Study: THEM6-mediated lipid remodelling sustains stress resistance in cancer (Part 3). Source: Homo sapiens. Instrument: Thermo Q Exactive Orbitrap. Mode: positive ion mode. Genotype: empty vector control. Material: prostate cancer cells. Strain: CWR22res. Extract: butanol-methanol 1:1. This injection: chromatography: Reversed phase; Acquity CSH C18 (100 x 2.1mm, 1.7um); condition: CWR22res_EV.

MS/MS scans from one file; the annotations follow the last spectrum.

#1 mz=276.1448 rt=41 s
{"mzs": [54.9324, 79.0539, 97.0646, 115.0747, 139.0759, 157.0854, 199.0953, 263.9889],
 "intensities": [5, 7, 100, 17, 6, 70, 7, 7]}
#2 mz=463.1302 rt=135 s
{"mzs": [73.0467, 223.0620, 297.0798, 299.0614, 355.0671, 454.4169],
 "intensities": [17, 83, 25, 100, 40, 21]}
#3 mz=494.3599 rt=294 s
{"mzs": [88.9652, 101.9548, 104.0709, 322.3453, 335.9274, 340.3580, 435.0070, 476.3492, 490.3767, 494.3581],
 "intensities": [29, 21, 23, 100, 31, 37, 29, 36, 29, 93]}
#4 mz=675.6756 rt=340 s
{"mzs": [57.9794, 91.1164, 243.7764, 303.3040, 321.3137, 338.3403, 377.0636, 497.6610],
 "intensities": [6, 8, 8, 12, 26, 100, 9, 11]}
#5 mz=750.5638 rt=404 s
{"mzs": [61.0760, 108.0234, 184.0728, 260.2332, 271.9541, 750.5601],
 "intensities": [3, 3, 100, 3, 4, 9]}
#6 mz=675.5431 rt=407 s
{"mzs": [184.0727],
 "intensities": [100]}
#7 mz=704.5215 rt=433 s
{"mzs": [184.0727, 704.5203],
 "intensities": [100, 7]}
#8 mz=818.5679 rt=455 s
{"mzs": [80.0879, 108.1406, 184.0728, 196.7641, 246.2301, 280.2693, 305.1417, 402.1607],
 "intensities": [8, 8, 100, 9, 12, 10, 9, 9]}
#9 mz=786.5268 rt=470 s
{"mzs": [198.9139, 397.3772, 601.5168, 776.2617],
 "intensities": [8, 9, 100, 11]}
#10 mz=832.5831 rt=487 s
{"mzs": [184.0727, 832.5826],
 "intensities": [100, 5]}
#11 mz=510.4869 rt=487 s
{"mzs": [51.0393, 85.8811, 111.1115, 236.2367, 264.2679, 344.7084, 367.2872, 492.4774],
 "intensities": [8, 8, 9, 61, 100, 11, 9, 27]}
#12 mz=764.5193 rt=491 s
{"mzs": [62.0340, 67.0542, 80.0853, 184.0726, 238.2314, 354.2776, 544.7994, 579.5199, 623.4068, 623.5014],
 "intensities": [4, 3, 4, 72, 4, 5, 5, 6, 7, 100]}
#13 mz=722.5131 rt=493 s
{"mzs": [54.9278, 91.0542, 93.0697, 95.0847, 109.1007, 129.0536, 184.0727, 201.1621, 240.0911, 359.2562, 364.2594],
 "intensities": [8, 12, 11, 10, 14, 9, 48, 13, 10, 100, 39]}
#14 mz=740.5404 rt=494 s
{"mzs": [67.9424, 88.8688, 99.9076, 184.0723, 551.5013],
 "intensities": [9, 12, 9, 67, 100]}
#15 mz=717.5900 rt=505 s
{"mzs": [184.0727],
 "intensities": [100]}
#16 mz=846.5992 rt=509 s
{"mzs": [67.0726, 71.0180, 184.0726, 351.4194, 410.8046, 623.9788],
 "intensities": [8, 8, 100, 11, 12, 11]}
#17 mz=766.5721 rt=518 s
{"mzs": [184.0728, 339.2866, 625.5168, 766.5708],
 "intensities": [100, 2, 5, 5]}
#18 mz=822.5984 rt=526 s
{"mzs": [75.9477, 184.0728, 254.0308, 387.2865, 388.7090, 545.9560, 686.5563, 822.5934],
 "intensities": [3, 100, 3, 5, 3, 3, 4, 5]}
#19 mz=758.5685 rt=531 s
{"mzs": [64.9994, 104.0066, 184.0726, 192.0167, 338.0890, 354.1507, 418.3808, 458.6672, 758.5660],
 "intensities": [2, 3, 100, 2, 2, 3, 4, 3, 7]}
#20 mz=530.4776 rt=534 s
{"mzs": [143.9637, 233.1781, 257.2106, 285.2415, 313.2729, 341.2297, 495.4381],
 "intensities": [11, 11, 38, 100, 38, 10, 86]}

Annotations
1 (276.1448): C12H22NO6+; most likely C12H18O6 as [M+NH4]+. No structure assigned. Likely class: Carboxylic acids and derivatives.
Annotated peaks: 79.0539 C6H7+; 97.0646 C6H9O+; 115.0747 C6H11O2+; 157.0854 C8H13O3+; 199.0953 C10H15O4+
2 (463.1302): Ion formula C23H22F3N2O3S+; adduct and structure open.
Annotated peaks: 297.0798 C20H10FN2+; 355.0671 C19H10F3N2O2+
3 (494.3599): Ion formula C25H53NO6P+; adduct and structure open.
Annotated peaks: 104.0709 C4H10NO2+; 322.3453 C22H44N+; 476.3492 C25H51NO5P+; 494.3581 C25H53NO6P+ precursor
4 (675.6756): Ion formula C44H87N2O2+; adduct and structure open.
Annotated peaks: 303.3040 C22H39+; 321.3137 C22H41O+; 338.3403 C22H44NO+
5 (750.5638): Ion formula C40H81NO9P+; adduct and structure open. Likely class: Glycerophospholipids.
Ranked candidates for C40H81NO9P [M]+: CCCCCCCCCCCCCCCC(=O)OC(C(=O)CCCCCCCCCCCCCCC)C(COP(=O)(O)OCC[N+](C)(C)C)OO, p=0.24; none of these, p=0.76
Annotated peaks: 184.0728 C5H15NO4P+; 750.5601 C40H81NO9P+ precursor
6 (675.5431): C37H76N2O6P+; most likely C37H75N2O6P as [M+H]+. No structure assigned. Likely class: Sphingolipids.
Annotated peaks: 184.0727 C5H15NO4P+
7 (704.5215): [M+H]+ of PC 30:1, C38H74NO8P.
Annotated peaks: 184.0727 C5H15NO4P+; 704.5203 C38H75NO8P+ precursor
8 (818.5679): Best ion formula, uncertain: C47H81NO8P+. Likely class: Glycerophospholipids.
Annotated peaks: 184.0728 C5H15NO4P+
9 (786.5268): Ion formula C42H77NO10P+; adduct and structure open. Likely class: Glycerophospholipids.
Annotated peaks: 601.5168 C39H69O4+
10 (832.5831): C48H83NO8P+; most likely C48H82NO8P as [M+H]+. No structure assigned. Likely class: Glycerophospholipids.
Annotated peaks: 184.0727 C5H15NO4P+; 832.5826 C48H83NO8P+ precursor
11 (510.4869): C32H64NO3+; most likely C32H63NO3 as [M+H]+. No structure assigned. Likely class: Sphingolipids.
Annotated peaks: 236.2367 C16H30N+; 264.2679 C18H34N+; 492.4774 C32H62NO2+
12 (764.5193): Ion formula C43H75NO8P+; adduct and structure open.
Annotated peaks: 184.0726 C5H15NO4P+; 354.2776 C24H36NO+; 623.4068 C35H60O7P+; 623.5014 C41H67O4+
13 (722.5131): Ion formula C41H73NO7P+; adduct and structure open. Likely class: Glycerophospholipids.
Annotated peaks: 91.0542 C7H7+; 93.0697 C7H9+; 95.0847 C7H11+; 109.1007 C8H13+; 129.0536 C6H9O3+; 184.0727 C5H15NO4P+; 201.1621 C15H21+; 240.0911 C12H17O3P+•; 359.2562 C23H35O3+; 364.2594 C18H39NO4P+
14 (740.5404): Precursor ion composition C38H79NO10P+; no structure assigned.
Annotated peaks: 184.0723 C5H15NO4P+; 551.5013 C35H67O4+
15 (717.5900): C40H82N2O6P+; most likely C40H81N2O6P as [M+H]+. No structure assigned. Likely class: Sphingolipids.
Annotated peaks: 184.0727 C5H15NO4P+
16 (846.5992): Best ion formula, uncertain: C49H85NO8P+. Likely class: Glycerophospholipids.
Annotated peaks: 184.0726 C5H15NO4P+
17 (766.5721): Ion formula C44H81NO7P+; adduct and structure open. Likely class: Glycerophospholipids.
Annotated peaks: 184.0728 C5H15NO4P+; 766.5708 C44H81NO7P+ precursor
18 (822.5984): Ion formula C47H85NO8P+; adduct and structure open. Likely class: Glycerophospholipids.
Annotated peaks: 184.0728 C5H15NO4P+; 387.2865 C25H39O3+; 822.5934 C47H85NO8P+ precursor
19 (758.5685): [M+H]+ of PC 34:2, C42H80NO8P (rule-based lipid annotation).
Annotated peaks: 184.0726 C5H15NO4P+; 758.5660 C42H81NO8P+ precursor
20 (530.4776): diacylglycerol; DG 28:0; C31H60O5; [M+NH4]+. Sum composition; the individual chains are not resolved.
Annotated peaks: 257.2106 C15H29O3+; 285.2415 C17H33O3+; 313.2729 C19H37O3+; 495.4381 C31H59O4+
